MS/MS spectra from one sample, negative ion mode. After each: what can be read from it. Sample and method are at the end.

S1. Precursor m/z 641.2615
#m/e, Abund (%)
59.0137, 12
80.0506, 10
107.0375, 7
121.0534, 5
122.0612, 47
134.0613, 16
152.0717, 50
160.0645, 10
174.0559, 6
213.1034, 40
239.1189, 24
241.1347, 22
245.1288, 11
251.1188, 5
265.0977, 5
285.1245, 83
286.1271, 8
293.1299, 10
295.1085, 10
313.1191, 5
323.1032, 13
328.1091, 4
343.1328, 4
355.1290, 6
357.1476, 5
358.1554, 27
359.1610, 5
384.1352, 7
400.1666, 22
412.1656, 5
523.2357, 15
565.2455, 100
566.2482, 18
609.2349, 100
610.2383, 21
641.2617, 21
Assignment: Fragments: 565.2455 C33H33N4O5-, 285.1245 C16H17N2O3-, 239.1189 C15H15N2O-, 213.1034 C13H13N2O-, 152.0717 C8H10NO2-, 122.0612 C7H8NO-. Composition C35H37N4O8-; not identified further. Likely class: Tetrapyrroles and derivatives. Estimated probability 1.00. CE 27.5.

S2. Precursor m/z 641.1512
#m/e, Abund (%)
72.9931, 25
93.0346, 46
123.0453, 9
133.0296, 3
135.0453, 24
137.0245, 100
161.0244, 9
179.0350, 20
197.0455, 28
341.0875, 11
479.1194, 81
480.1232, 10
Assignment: Peaks explained: 479.1194 C22H23O12-, 137.0245 C7H5O3-. Ion C31H29O15-, likely [M-H]- of C31H30O15; structure open. Estimated probability 0.98. CE 27.5.

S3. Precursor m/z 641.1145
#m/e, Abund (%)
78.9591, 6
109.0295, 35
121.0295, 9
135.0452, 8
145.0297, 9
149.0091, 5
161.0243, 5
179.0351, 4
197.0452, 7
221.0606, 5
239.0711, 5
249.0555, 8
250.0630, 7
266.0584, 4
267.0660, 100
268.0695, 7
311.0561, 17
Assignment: Fragments: 267.0660 C16H11O4-, 109.0295 C6H5O2-. Ion C30H25O16-, likely [M-H]- of C30H26O16; structure open. Estimated probability 0.97. CE 27.5.

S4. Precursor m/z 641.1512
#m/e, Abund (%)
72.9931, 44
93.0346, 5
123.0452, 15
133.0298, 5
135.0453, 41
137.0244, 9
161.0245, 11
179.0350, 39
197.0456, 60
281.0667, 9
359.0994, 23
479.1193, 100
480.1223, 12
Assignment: Fragment formulas: 479.1193 C22H23O12-, 197.0456 C9H9O5-, 72.9931 C2HO3-. Ion C31H29O15-, likely [M-H]- of C31H30O15; structure open. Estimated probability 1.00. CE 27.5.

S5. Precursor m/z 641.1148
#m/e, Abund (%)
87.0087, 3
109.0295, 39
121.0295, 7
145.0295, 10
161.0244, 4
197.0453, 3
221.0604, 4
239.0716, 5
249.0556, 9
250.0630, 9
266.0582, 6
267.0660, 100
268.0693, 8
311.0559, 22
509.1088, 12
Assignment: Peaks explained: 509.1088 C26H21O11-, 311.0559 C17H11O6-, 267.0660 C16H11O4-, 109.0295 C6H5O2-. Ion C30H25O16-, likely [M-H]- of C30H26O16; structure open. Estimated probability 0.97. CE 27.5.

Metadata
Source given for the study: Perilla frutescens
Acquired on: Q Exactive
Dataset: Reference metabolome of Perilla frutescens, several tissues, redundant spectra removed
